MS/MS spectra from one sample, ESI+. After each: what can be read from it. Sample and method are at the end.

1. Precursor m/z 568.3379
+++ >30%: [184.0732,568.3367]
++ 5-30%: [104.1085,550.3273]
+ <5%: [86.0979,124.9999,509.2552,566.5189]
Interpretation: lysophosphatidylcholine; LPC 22:6; C30H50NO7P; [M+H]+. tR 77 s.
Fragment ions: 124.9999 = C2H6O4P+; 184.0732 = C5H15NO4P+; 550.3273 = C30H49NO6P+ (loss of H2O); 568.3367 = C30H51NO7P+ (precursor)

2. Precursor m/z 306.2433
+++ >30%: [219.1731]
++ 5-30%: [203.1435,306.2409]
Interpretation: The ion is C19H32NO2+. Estimated probability 0.99. tR 71 s.
Fragment ions: 203.1435 = C14H19O+; 219.1731 = C15H23O+ (loss of C4H9NO); 306.2409 = C19H32NO2+ (precursor)

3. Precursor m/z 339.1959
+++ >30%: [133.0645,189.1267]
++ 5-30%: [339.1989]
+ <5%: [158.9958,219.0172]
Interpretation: The ion is C22H27O3+. Estimated probability 0.99. tR 94 s.
Fragment ions: 133.0645 = C9H9O+; 189.1267 = C13H17O+; 339.1989 = C22H27O3+ (precursor)

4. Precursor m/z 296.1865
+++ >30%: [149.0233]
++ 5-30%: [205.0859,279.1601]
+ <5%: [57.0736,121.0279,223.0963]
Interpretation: Dibutyl phthalate, CCCCOC(=O)c1ccccc1C(=O)OCCCC or a close isomer (C16H22O4, [M+NH4]+). Estimated probability 0.90. tR 68 s.
Structure candidates for C16H22O4 [M+NH4]+, most likely first: Dibutyl phthalate, CCCCOC(=O)c1ccccc1C(=O)OCCCC 90%; Diisobutyl phthalate, CC(C)COC(=O)c1ccccc1C(=O)OCC(C)C 3%; something else 7%
Fragment ions: 149.0233 = C8H5O3+; 279.1601 = C16H23O4+ (loss of NH3)

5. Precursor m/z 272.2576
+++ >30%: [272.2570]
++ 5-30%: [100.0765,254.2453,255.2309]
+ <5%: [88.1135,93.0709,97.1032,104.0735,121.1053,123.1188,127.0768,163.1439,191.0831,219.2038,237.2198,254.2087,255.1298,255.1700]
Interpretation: C16H34NO2+; most likely C16H33NO2 as [M+H]+. No structure assigned. Estimated probability 0.96. tR 65 s.
Structure candidates for C16H33NO2 [M+H]+, most likely first: Myristoyl Ethanolamide, CCCCCCCCCCCCCC(=O)NCCO 24%; something else 76%
Fragment ions: 93.0709 = C7H9+; 100.0765 = C5H10NO+; 237.2198 = C16H29O+ (loss of H2O + NH3); 255.2309 = C16H31O2+ (loss of NH3); 272.2570 = C16H34NO2+ (precursor)

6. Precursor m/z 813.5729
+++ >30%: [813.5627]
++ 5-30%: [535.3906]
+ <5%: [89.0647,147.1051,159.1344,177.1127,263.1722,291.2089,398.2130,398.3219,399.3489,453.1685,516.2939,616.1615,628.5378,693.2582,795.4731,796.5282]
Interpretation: Not annotated. tR 70 s.

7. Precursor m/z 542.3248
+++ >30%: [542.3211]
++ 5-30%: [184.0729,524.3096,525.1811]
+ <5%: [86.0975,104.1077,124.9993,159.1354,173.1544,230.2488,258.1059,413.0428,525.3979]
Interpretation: LPC 20:5, C28H48NO7P, [M+H]+; lysophosphatidylcholine by its class-specific fragments. tR 64 s.
Fragment ions: 104.1077 = C5H14NO+; 124.9993 = C2H6O4P+; 173.1544 = C10H21O2+; 184.0729 = C5H15NO4P+; 230.2488 = C14H32NO+; 542.3211 = C28H49NO7P+ (precursor)

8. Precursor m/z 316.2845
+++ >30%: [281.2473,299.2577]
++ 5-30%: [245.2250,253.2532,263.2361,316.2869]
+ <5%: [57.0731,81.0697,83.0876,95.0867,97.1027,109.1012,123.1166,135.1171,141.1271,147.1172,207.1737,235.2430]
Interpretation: C18H38NO3+; most likely C18H34O3 as [M+NH4]+. No structure assigned. Estimated probability 0.98. tR 60 s.
Structure candidates for C18H34O3 [M+NH4]+, most likely first: 10-Oxooctadecanoic acid, CCCCCCCCC(=O)CCCCCCCCC(=O)O 19%; FA 18:1+1O, CCCCCCCCC1OC1CCCCCCCC(=O)O 13%; 9-Oxooctadecanoic acid, CCCCCCCCCC(=O)CCCCCCCC(=O)O 10%; 8-oxo-octadecanoic acid, CCCCCCCCCCC(=O)CCCCCCC(=O)O 3%; 12-Oxooctadecanoic acid, CCCCCCC(=O)CCCCCCCCCCC(=O)O 3%; something else 52%
Fragment ions: 245.2250 = C18H29+ (loss of H9NO3); 253.2532 = C17H33O+ (loss of CH5NO2); 263.2361 = C18H31O+ (loss of 2 H2O + NH3); 281.2473 = C18H33O2+ (loss of H2O + NH3); 299.2577 = C18H35O3+ (loss of NH3); 316.2869 = C18H38NO3+ (precursor)

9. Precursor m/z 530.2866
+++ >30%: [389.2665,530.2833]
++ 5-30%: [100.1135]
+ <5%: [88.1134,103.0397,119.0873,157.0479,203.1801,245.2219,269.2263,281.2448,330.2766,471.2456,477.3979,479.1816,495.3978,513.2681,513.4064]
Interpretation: Not annotated. tR 81 s.

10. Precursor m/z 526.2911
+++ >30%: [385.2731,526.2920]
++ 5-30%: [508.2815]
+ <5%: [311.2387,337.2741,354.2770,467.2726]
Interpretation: Level 3: LPE 22:6 | C27H44NO7P | [M+H]+. Double-bond position and branching are not determined. tR 79 s.
Fragment ions: 385.2731 = C25H37O3+; 508.2815 = C27H43NO6P+ (loss of H2O); 526.2920 = C27H45NO7P+ (precursor)

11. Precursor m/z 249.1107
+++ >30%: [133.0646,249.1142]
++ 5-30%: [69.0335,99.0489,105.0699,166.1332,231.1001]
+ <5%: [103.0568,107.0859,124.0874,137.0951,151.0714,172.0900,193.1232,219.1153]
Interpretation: The ion is C14H17O4+. Estimated probability 1.00. tR 75 s.
Fragment ions: 69.0335 = C4H5O+; 105.0699 = C8H9+; 107.0859 = C8H11+; 133.0646 = C9H9O+; 137.0951 = C9H13O+; 249.1142 = C14H17O4+ (precursor)

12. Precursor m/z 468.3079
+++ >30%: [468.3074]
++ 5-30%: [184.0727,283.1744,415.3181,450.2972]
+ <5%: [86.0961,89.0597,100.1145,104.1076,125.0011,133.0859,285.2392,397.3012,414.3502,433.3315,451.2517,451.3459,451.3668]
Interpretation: Level 3: LPC 14:0 | C22H46NO7P | [M+H]+. tR 64 s.
Fragment ions: 86.0961 = C5H12N+; 89.0597 = C4H9O2+; 104.1076 = C5H14NO+; 184.0727 = C5H15NO4P+; 450.2972 = C22H45NO6P+ (loss of H2O); 468.3074 = C22H47NO7P+ (precursor)

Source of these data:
Sample origin: Homo sapiens
Study design: Postmortem serum from infants who died of Sudden Infant Death Syndrome was compared with control infants by lipidomics. Pooled plasma, experiment pool and lipid standard runs serve as quality and reference samples.
Material: postmortem serum
Clinical group: Sudden Infant Death Syndrome
Method: positive mode
Title: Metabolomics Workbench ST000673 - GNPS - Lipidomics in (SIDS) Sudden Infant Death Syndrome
